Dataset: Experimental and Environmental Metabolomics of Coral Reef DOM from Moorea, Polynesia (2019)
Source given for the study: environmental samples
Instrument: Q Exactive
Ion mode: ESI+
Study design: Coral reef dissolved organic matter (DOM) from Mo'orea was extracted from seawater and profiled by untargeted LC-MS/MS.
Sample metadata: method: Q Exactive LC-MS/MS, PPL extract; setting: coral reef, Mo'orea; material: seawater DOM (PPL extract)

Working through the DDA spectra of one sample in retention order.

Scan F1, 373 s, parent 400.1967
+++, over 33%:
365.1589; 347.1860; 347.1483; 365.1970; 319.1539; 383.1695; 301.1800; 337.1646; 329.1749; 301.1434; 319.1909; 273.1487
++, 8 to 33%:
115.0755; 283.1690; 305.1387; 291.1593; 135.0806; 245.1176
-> Ion C19H30NO8+, likely [M+NH4]+ of C19H26O8; structure open. Estimated probability 0.96.

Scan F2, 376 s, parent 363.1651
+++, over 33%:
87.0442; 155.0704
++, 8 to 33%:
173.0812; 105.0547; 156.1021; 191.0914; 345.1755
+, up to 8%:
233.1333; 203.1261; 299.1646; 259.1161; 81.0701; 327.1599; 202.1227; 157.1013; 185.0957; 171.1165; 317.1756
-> Ion C16H27O9+, likely [M+H]+ of C16H26O9; structure open. Likely class: Carboxylic acids and derivatives. Estimated probability 0.96.
Structure candidates for C16H26O9 [M+H]+, most likely first: CC(O)CC(=O)OC(C)CC(=O)OC(C)CC(=O)OC(C)CC(=O)O 50%; none of these 50%

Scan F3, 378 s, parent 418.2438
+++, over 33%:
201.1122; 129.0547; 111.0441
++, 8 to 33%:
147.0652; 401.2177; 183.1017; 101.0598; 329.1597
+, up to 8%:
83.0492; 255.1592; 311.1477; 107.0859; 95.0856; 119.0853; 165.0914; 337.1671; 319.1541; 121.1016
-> Ion formula C20H36NO8+; adduct and structure open. Estimated probability 1.00.

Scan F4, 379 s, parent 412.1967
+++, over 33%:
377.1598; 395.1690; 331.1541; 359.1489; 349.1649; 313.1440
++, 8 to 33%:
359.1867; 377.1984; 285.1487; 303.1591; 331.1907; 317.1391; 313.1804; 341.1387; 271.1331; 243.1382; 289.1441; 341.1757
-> Ion C20H30NO8+, likely [M+NH4]+ of C20H26O8; structure open. Estimated probability 0.96.

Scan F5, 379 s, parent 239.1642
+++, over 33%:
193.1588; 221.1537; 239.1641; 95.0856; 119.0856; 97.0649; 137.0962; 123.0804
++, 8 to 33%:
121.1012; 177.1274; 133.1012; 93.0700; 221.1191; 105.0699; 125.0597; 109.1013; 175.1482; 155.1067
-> Ion formula C14H23O3+; adduct and structure open. Estimated probability 1.00.

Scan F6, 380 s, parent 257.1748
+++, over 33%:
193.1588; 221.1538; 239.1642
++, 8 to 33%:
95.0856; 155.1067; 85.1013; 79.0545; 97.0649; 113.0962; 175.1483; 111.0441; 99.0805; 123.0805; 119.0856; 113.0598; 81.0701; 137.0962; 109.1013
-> Ion C14H25O4+, likely [M+H]+ of C14H24O4; structure open. Estimated probability 0.90.

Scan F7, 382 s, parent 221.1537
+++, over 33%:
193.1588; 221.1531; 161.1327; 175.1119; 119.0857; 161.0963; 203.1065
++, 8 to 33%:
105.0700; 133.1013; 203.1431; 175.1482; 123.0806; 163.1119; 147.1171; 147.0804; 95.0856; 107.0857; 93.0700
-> Ion formula C14H21O2+; adduct and structure open. Estimated probability 1.00.

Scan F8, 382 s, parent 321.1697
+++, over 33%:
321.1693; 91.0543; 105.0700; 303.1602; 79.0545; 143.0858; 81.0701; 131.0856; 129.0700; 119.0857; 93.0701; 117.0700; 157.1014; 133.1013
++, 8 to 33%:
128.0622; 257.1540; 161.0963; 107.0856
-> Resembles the [M+H-H2O]+ spectrum of 12,15-dihydroxy-7-methyl-8-oxabicyclo[11.3.0]hexadeca-2,10-dien-9-one (CC1CCCC=CC2CC(O)CC2C(O)C=CC(=O)O1, m/z 263.1642); the precursor differs by +C2H2O2. (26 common, 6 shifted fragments) That gives C18H25O5+. The scaffold is a hypothesis.

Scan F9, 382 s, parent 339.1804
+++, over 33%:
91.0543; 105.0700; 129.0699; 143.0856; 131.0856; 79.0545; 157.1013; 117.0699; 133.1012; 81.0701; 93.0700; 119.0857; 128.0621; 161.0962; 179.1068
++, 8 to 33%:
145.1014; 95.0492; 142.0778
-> Ion formula C18H27O6+; adduct and structure open. Estimated probability 1.00.

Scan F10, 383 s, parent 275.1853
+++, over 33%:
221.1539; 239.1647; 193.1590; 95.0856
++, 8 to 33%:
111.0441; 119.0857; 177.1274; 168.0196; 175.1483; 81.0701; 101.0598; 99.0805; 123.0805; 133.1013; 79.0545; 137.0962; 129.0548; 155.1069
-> Ion C14H27O5+, likely [M+H]+ of C14H26O5; structure open. Estimated probability 0.97.

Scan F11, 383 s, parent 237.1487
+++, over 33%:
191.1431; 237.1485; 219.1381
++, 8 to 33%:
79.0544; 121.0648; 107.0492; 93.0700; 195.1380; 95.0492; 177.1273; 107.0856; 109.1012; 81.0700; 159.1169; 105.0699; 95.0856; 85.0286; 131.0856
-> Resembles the [M+H-H2O]+ spectrum of 2-(6-hydroxy-6-methyloctyl)-2H-furan-5-one (CCC(C)(O)CCCCCC1C=CC(=O)O1, m/z 209.1536); the precursor differs by +CO. 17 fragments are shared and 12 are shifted. That gives C14H21O3+. The formula is firmer than the structure.

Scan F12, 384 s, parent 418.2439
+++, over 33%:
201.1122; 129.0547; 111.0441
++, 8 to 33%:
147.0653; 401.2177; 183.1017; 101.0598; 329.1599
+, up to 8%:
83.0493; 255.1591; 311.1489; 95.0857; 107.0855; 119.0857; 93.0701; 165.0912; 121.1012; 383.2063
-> Ion formula C20H36NO8+; adduct and structure open. Estimated probability 1.00.
